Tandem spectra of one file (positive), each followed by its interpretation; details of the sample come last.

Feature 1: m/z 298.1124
>20% at m/z 136.061 [C5H6N5+].
5-20% at m/z 110.070 [C5H8N3+] / 120.080 / 137.063 / 119.035 / 130.086 [C6H12NO2+] / 129.101 [C6H13N2O+] / 147.113.
Interpretation: Ion formula C11H16N5O5+; adduct and structure open. Likely class: Purine nucleosides. Eluted at 1.6 min.

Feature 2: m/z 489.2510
>20% at m/z 244.129 / 341.182 / 229.155 / 120.080 / 245.129 / 217.133 [C13H17N2O+] / 215.139 [C10H19N2O3+] / 201.124 / 247.129 / 148.060 [C5H10NO4+].
Interpretation: Ion formula C21H37N4O9+; adduct and structure open. Likely class: Polypeptides. Eluted at 2.5 min.

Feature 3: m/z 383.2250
>20% at m/z 229.155 / 127.086 [C6H11N2O+] / 155.081 [C7H11N2O2+] / 286.176 [C13H24N3O4+] / 110.070 [C5H8N3+] / 244.166 / 183.149 [C10H19N2O+].
5-20% at m/z 230.158 / 102.054 [C4H8NO2+] / 129.102 [C6H13N2O+].
Interpretation: Ion C18H31N4O5+, likely [M+H]+ of C18H30N4O5; structure open. Likely class: Polypeptides. Eluted at 3.3 min.

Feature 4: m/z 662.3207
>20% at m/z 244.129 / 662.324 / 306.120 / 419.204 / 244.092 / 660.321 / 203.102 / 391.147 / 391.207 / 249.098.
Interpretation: Ion C29H44N9O9+, likely [M+H]+ of C29H43N9O9; structure open. Likely class: Polypeptides. Eluted at 3.4 min.

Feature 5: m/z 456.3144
>20% at m/z 215.139 [C10H19N2O3+] / 129.101 [C6H13N2O+] / 229.155 [C11H21N2O3+] / 116.070 [C5H10NO2+].
5-20% at m/z 183.149 [C10H19N2O+] / 456.318 [C22H42N5O5+ (precursor)] / 169.133 [C9H17N2O+] / 209.128 [C11H17N2O2+] / 153.138 [C9H17N2+] / 341.255.
Interpretation: Ion C22H42N5O5+, likely [M+H]+ of C22H41N5O5; structure open. Eluted at 3.5 min.

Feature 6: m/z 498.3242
>20% at m/z 155.081 [C7H11N2O2+] / 268.165 / 127.086 [C6H11N2O+] / 240.170.
5-20% at m/z 367.234 / 339.239 / 231.170 [C11H23N2O3+] / 156.084 / 183.149 [C10H19N2O+] / 498.328 [C24H44N5O6+ (precursor)].
Interpretation: Ion C24H44N5O6+, likely [M+H]+ of C24H43N5O6; structure open. Likely class: Polypeptides. Eluted at 5.3 min.

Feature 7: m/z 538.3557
>20% at m/z 215.139 [C10H19N2O3+] / 211.144 [C11H19N2O2+] / 229.154 [C11H21N2O3+] / 183.149 [C10H19N2O+] / 538.359 [C27H48N5O6+ (precursor)].
5-20% at m/z 324.228 [C17H30N3O3+] / 216.142 / 328.223 / 310.213 [C16H28N3O3+] / 212.147.
Interpretation: Ion C27H48N5O6+, likely [M+H]+ of C27H47N5O6; structure open. Eluted at 5.7 min.

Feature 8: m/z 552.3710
>20% at m/z 229.154 [C11H21N2O3+] / 211.144 [C11H19N2O2+] / 552.375 [C28H50N5O6+ (precursor)] / 183.149 [C10H19N2O+].
5-20% at m/z 324.228 [C17H30N3O3+] / 230.158 / 342.239 / 212.147.
<5% at m/z 439.291.
Interpretation: Ion C28H50N5O6+, likely [M+H]+ of C28H49N5O6; structure open. Likely class: Carboxylic acids and derivatives. Eluted at 6.1 min.
Possible structures for C28H49N5O6 [M+H]+ (probability): 0.33 CC(C)CC(N)C(=O)N1CCCC1C(=O)NC(CC(C)C)C(=O)N1CCCC1C(=O)NC(CC(C)C)C(=O)O; 0.10 CCC(C)C(N)C(=O)N1CCCC1C(=O)NC(C(=O)N1CCCC1C(=O)NC(C(=O)O)C(C)CC)C(C)CC (in silico); 0.57 other

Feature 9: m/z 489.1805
>20% at m/z 489.184 [C22H30N2NaO9+ (precursor)].
5-20% at m/z 116.070 [C5H10NO2+] / 330.129.
<5% at m/z 229.153 / 272.127 / 102.053 [C4H8NO2+] / 212.054 [C9H10NO5+] / 412.138 / 211.143 / 244.131.
Interpretation: Ion C22H30N2NaO9+, likely [M+Na]+ of C22H30N2O9; structure open. Another ion of the same compound would help confirm this. Eluted at 6.6 min.

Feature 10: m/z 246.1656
>20% at m/z 120.065 [C4H10NO3+] / 102.054 [C4H8NO2+].
5-20% at m/z 127.111 [C8H15O+] / 109.100 [C8H13+] / 154.074.
<5% at m/z 121.067 / 103.056.
Interpretation: Ion formula C12H24NO4+; adduct and structure open. Eluted at 6.7 min.

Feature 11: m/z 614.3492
>20% at m/z 229.155 / 217.132 [C13H17N2O+] / 239.138 [C12H19N2O3+].
5-20% at m/z 230.158 / 358.210 / 240.142 / 473.276 / 245.130 / 218.137 / 386.209 [C21H28N3O4+].
Interpretation: Ion C32H48N5O7+, likely [M+H]+ of C32H47N5O7; structure open. Eluted at 7.2 min.

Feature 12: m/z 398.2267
>20% at m/z 257.211 [C15H29O3+].
5-20% at m/z 226.217 [C14H28NO+] / 258.213 / 95.084 [C7H11+] / 183.174 [C12H23O+] / 216.062 / 109.100 [C8H13+].
<5% at m/z 337.181 / 155.011 / 98.982.
Interpretation: LPE 12:0, C17H36NO7P, [M+H]+; lysophosphatidylethanolamine by its class-specific fragments. The spectrum gives chain length, not branching or attachment site. Eluted at 8.5 min.

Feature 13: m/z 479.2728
>20% at m/z 155.010 / 325.273 [C20H37O3+] / 98.983 [H4O4P+] / 95.085 [C7H11+].
5-20% at m/z 135.115 [C10H15+] / 339.287 [C21H39O3+] / 326.274 / 123.118 [C9H15+] / 97.100 [C7H13+] / 121.100 [C9H13+].
Interpretation: Ion formula C23H44O8P+; adduct and structure open. Eluted at 11.0 min.

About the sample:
Source: Photorhabdus or Xenorhabdus
Acquired on: impact
Preparation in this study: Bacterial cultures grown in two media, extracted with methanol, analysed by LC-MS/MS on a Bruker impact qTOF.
Material: bacterial culture extract
Method: Bruker impact qTOF LC-MS/MS
Extract: methanol
Title: PhotoXeno Thai screen
Accession: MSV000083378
